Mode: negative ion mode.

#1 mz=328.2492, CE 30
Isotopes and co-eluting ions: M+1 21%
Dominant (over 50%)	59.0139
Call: Ion formula C18H34NO4-; adduct and structure open. Estimated probability 0.97. Retention time: 134 s.

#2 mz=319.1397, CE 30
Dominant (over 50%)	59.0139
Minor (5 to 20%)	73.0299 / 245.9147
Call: Ion formula C14H23O8-; adduct and structure open. Estimated probability 0.92. Retention time: 136 s.

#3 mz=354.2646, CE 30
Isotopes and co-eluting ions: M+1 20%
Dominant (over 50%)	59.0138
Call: Ion formula C20H36NO4-; adduct and structure open. Estimated probability 0.94. Retention time: 146 s.

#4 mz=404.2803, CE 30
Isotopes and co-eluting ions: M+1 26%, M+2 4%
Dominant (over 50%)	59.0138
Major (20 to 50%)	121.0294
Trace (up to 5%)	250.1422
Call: Ion formula C24H38NO4-; adduct and structure open. Estimated probability 0.94. Retention time: 158 s.

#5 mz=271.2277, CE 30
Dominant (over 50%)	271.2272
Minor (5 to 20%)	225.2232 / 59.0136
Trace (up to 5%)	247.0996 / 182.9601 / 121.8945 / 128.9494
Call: Ion formula C16H31O3-; adduct and structure open. Estimated probability 0.92. Retention time: 160 s.

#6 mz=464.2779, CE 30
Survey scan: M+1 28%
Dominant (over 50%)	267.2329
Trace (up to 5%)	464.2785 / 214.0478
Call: Level 3: LPE 17:1 | C22H44NO7P | [M-H]-. Retention time: 166 s.

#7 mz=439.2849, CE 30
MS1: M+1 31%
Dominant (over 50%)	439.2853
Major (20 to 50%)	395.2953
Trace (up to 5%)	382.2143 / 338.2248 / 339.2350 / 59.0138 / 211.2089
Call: Likely formula C28H40O4 ([M-H]-, ion C28H39O4-). Estimated probability 0.89. Retention time: 177 s.

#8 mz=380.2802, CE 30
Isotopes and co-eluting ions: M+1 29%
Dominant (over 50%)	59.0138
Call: Ion formula C22H38NO4-; adduct and structure open. Estimated probability 0.99. Retention time: 177 s.

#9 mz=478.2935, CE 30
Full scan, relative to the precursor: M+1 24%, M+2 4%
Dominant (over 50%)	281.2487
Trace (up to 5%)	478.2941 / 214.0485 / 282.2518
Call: Ion formula C23H45NO7P-; adduct and structure open. Class: Glycerophospholipids. May be an in-source fragment. Estimated probability 1.00. Retention time: 192 s.

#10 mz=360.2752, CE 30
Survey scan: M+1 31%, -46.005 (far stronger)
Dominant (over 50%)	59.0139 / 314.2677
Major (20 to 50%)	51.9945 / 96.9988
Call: Ion formula C19H38NO5-; adduct and structure open. Estimated probability 0.94. Retention time: 192 s.

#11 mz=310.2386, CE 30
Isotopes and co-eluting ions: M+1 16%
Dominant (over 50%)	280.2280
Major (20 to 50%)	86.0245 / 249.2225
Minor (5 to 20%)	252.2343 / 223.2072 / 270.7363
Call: Ion formula C18H32NO3-; adduct and structure open. Estimated probability 0.98. Retention time: 200 s.

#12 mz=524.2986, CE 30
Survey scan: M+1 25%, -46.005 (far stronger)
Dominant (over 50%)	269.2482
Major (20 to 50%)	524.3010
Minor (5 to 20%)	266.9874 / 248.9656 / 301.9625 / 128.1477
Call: Ion formula C24H47NO9P-; adduct and structure open. Class: Glycerophospholipids. This ion alone may not settle the call. Estimated probability 0.91. Retention time: 201 s.

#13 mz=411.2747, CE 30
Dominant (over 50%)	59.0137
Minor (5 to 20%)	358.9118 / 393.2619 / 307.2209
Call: Ion formula C23H39O6-; adduct and structure open. Estimated probability 0.92. Retention time: 201 s.

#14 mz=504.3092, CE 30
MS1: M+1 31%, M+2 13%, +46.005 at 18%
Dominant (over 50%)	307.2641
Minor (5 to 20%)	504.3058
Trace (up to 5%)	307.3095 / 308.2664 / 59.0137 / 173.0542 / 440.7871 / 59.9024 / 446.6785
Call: Likely formula C25H48NO7P ([M-H]-, ion C25H47NO7P-). Class: Glycerophospholipids. Estimated probability 0.98. Retention time: 208 s.

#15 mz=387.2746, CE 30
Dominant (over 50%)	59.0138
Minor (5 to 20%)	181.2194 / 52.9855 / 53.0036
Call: Ion formula C21H39O6-; adduct and structure open. Estimated probability 0.90. Retention time: 211 s.

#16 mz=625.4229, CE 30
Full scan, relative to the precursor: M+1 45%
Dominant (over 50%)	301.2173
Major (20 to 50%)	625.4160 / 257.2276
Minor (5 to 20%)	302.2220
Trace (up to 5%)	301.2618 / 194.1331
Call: Ion formula C40H58NaO4-; adduct and structure open. This ion alone may not settle the call. Estimated probability 0.97. Retention time: 215 s.

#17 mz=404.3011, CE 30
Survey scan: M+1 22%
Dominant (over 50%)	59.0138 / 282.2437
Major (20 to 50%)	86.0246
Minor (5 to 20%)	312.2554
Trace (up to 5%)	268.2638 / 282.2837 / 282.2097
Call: Ion formula C21H42NO6-; adduct and structure open. This ion alone may not settle the call. Estimated probability 0.97. Retention time: 216 s.

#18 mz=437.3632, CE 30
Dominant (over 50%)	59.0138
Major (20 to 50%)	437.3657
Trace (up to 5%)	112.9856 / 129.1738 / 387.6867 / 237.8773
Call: Ion formula C27H49O4-; adduct and structure open. Estimated probability 0.91. Retention time: 217 s.

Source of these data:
Sample origin: Caenorhabditis elegans
MS platform: Thermo Orbitrap ID-X Tribrid
Preparation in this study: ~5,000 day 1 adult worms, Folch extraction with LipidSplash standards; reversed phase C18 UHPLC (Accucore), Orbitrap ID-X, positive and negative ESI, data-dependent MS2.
Method: negative mode lipidomics, C18
Medium: NGM plates with OP50, 51 mM NaCl
Time: day 1 adult
Material: whole worms (day 1 adults)
Genotype: wild type
Data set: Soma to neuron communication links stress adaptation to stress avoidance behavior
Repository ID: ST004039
